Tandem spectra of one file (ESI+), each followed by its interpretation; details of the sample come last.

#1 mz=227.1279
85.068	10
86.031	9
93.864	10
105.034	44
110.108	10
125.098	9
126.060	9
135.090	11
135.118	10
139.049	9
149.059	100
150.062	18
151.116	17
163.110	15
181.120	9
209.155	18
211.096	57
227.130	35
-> Composition C12H19O4+; not identified further. Confidence 0.93. Observed at 3.8 min.
Peaks:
105.034 C7H5O+
149.059 C9H9O2+ (loss of C3H10O2)
211.096 C11H15O4+ (loss of CH4)
227.130 C12H19O4+ (precursor)
Candidates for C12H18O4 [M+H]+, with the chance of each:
Senkyunolide N, CCCCC1OC(=O)C2=C1CCC(O)C2O, p=0.10
C=CCC1C(=CC(=O)OCC)OCC1OC, p=0.05
other, p=0.85

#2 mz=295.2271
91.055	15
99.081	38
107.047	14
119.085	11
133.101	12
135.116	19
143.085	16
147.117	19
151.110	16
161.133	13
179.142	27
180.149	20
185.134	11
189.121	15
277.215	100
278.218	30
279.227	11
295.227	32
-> Composition C18H31O3+; not identified further. Confidence 1.00. Observed at 6.2 min.
Peaks:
91.055 C7H7+
99.081 C6H11O+
119.085 C9H11+
133.101 C10H13+
135.116 C10H15+
143.085 C11H11+
147.117 C11H15+
161.133 C12H17+
277.215 C18H29O2+ (loss of H2O)
295.227 C18H31O3+ (precursor)

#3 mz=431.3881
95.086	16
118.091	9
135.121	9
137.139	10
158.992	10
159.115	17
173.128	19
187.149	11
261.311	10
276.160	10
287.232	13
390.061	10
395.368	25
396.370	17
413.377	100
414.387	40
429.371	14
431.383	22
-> Composition C29H51O2+; not identified further. Confidence 0.99. Observed at 8.0 min.
Peaks:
95.086 C7H11+
187.149 C14H19+
395.368 C29H47+ (loss of 2 H2O)
413.377 C29H49O+ (loss of H2O)
414.387 C29H50O+•
431.383 C29H51O2+ (precursor)

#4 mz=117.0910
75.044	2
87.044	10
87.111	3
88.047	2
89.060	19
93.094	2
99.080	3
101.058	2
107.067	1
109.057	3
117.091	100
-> Ion C6H13O2+, likely [M+H]+ of C6H12O2; structure open. Confidence 0.94. Observed at 3.5 min.
Peaks:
75.044 C3H7O2+ (loss of C3H6)
87.044 C4H7O2+ (loss of C2H6)
89.060 C4H9O2+ (loss of C2H4)
99.080 C6H11O+ (loss of H2O)
117.091 C6H13O2+ (precursor)
Candidates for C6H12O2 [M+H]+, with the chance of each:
hexanoate, CCCCCC(=O)O, p=0.37
4-Methylvaleric acid, CC(C)CCC(=O)O, p=0.07
2-Methylvaleric Acid, CCCC(C)C(=O)O, p=0.04
2,2-dimethylbutyric acid, CCC(C)(C)C(=O)O, p=0.03
2-ethylbutyric acid, CCC(CC)C(=O)O, p=0.03
other, p=0.46

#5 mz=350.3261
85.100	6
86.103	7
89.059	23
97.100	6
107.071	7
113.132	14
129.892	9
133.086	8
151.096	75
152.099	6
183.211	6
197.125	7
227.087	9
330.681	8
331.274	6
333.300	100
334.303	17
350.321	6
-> Ion C19H44NO4+, likely [M+NH4]+ of C19H40O4; structure open. Confidence 0.93. Observed at 6.9 min.
Peaks:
97.100 C7H13+
113.132 C8H17+
151.096 C6H15O4+
183.211 C13H27+
333.300 C19H41O4+ (loss of NH3)
Candidates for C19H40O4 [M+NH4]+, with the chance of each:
2-[2-(2-tridecoxyethoxy)ethoxy]ethanol, CCCCCCCCCCCCCOCCOCCOCCO, p=0.50
2-[2-[2-(11-methyldodecoxy)ethoxy]ethoxy]ethanol, CC(C)CCCCCCCCCCOCCOCCOCCO, p=0.08
other, p=0.42

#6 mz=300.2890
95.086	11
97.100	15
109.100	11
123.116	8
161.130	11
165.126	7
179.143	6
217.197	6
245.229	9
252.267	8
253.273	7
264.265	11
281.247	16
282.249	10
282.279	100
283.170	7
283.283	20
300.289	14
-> Composition C18H38NO2+; not identified further. Confidence 0.97. Observed at 5.5 min.
Peaks:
95.086 C7H11+
97.100 C7H13+
282.279 C18H36NO+ (loss of H2O)
300.289 C18H38NO2+ (precursor)

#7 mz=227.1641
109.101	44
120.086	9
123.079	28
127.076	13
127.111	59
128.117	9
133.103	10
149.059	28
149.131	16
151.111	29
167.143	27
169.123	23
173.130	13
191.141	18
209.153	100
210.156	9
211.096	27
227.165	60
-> Ion C13H23O3+, likely [M+H]+ of C13H22O3; structure open. Confidence 0.93. Observed at 3.0 min.
Peaks:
109.101 C8H13+
127.076 C7H11O2+
127.111 C8H15O+
151.111 C10H15O+ (loss of C3H8O2)
167.143 C11H19O+ (loss of C2H4O2)
169.123 C10H17O2+ (loss of C3H6O)
209.153 C13H21O2+ (loss of H2O)
227.165 C13H23O3+ (precursor)

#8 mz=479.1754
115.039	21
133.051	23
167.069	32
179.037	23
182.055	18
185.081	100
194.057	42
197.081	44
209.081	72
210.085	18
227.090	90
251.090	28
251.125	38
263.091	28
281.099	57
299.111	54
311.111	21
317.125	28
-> [M+H]+ of C20H30O13. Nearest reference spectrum Kelampayoside A, COc1cc(OC2OC(COC3OCC(O)(CO)C3O)C(O)C(O)C2O)cc(OC)c1OC; the fit is partial, so an isomer is as likely. The spectrum does not separate it from 2-[(3,4,5-trihydroxyoxan-2-yl)oxymethyl]-6-(3,4,5-trimethoxyphenoxy)oxane-3,4,5-triol (COc1cc(OC2OC(COC3OCC(O)C(O)C3O)C(O)C(O)C2O)cc(OC)c1OC). Observed at 2.3 min.
Peaks:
115.039 C5H7O3+
133.051 C5H9O4+
167.069 C9H11O3+
185.081 C9H13O4+
194.057 C10H10O4+•
197.081 C10H13O4+
209.081 C11H13O4+
227.090 C11H15O5+
251.090 C13H15O5+
263.091 C14H15O5+
299.111 C14H19O7+
311.111 C15H19O7+

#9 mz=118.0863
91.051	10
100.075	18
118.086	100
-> Composition C5H12NO2+; not identified further. Confidence 0.99. Observed at 2.9 min.
Peaks:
100.075 C5H10NO+ (loss of H2O)
118.086 C5H12NO2+ (precursor)

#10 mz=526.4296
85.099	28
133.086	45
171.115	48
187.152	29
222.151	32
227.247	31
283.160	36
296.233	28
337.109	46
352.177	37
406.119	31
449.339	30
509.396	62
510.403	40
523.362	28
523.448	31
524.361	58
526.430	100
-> Unknown. Observed at 8.0 min.

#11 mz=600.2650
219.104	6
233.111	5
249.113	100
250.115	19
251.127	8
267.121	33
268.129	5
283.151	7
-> Tentative: Lyoniresinol 9'-glucoside (C28H38O13, [M+NH4]+), COc1cc(C2c3c(cc(OC)c(O)c3OC)CC(CO)C2COC2OC(CO)C(O)C(O)C2O)cc(OC)c1O, or a close isomer. Could also be COc1cc(C2c3c(cc(OC)c(O)c3OC)CC(COC3OC(CO)C(O)C(O)C3O)C2CO)cc(OC)c1O. Observed at 2.8 min.
Peaks:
249.113 C14H17O4+
251.127 C14H19O4+
267.121 C14H19O5+

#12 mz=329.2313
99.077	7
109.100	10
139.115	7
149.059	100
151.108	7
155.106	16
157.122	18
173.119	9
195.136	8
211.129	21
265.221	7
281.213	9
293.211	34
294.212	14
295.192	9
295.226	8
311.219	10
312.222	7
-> Composition C18H33O5+; not identified further. Confidence 0.98. Observed at 4.5 min.
Peaks:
109.100 C8H13+
149.059 C9H9O2+
155.106 C9H15O2+
157.122 C9H17O2+
281.213 C17H29O3+ (loss of CH4O2)
293.211 C18H29O3+ (loss of 2 H2O)
295.192 C17H27O4+ (loss of CH6O)

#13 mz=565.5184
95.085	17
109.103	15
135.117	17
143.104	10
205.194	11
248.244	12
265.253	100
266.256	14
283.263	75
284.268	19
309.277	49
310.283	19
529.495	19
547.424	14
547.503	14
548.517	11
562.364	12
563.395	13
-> Composition C36H69O4+; not identified further. Confidence 1.00. Observed at 7.8 min.
Peaks:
95.085 C7H11+
135.117 C10H15+
265.253 C18H33O+
283.263 C18H35O2+
309.277 C20H37O2+
529.495 C36H65O2+ (loss of 2 H2O)

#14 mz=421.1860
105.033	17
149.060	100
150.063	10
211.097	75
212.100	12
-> Composition C22H29O8+; not identified further. Confidence 1.00. Observed at 3.3 min.
Peaks:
105.033 C7H5O+
149.060 C9H9O2+
211.097 C11H15O4+

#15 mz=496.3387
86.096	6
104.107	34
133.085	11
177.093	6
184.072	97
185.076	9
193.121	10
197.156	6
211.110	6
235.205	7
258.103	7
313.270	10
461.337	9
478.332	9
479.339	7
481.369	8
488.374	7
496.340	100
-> [M+H]+ of LPC 16:0, C24H50NO7P (rule-based lipid annotation). Observed at 6.1 min.
Peaks:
86.096 C5H12N+
104.107 C5H14NO+
184.072 C9H12O4+•
193.121 C12H17O2+
211.110 C8H20O4P+
235.205 C16H27O+
478.332 C24H49NO6P+ (loss of H2O)
496.340 C24H51NO7P+ (precursor)

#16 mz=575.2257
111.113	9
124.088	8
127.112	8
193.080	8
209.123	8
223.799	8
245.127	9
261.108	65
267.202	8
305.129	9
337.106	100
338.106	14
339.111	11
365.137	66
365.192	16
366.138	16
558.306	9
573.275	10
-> No annotation. Observed at 4.6 min.

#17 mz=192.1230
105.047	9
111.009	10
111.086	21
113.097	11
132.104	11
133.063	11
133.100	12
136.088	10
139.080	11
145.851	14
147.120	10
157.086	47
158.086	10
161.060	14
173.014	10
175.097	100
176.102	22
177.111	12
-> Composition C8H18NO4+; not identified further. Confidence 0.99. Observed at 2.7 min.
Peaks:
113.097 C7H13O+ (loss of CH5NO3)
157.086 C8H13O3+ (loss of H2O + NH3)
175.097 C8H15O4+ (loss of NH3)

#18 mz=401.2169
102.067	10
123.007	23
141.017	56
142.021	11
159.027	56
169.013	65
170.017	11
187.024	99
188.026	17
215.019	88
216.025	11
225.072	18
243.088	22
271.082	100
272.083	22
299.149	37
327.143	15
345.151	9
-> Ion C20H33O8+, likely [M+H]+ of C20H32O8; structure open. Likely class: Carboxylic acids and derivatives. Confidence 0.93. Observed at 6.3 min.
Peaks:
141.017 C6H5O4+
169.013 C7H5O5+
187.024 C7H7O6+
215.019 C8H7O7+
243.088 C11H15O6+
271.082 C12H15O7+
299.149 C15H23O6+
327.143 C16H23O7+ (loss of C4H10O)

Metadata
Species: Homo sapiens
Instrument: maXis
Preparation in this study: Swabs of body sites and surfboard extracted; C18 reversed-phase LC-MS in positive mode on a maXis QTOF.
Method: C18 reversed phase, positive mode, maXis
Material: skin swab: Foot
Project: Surferbiome Ireland
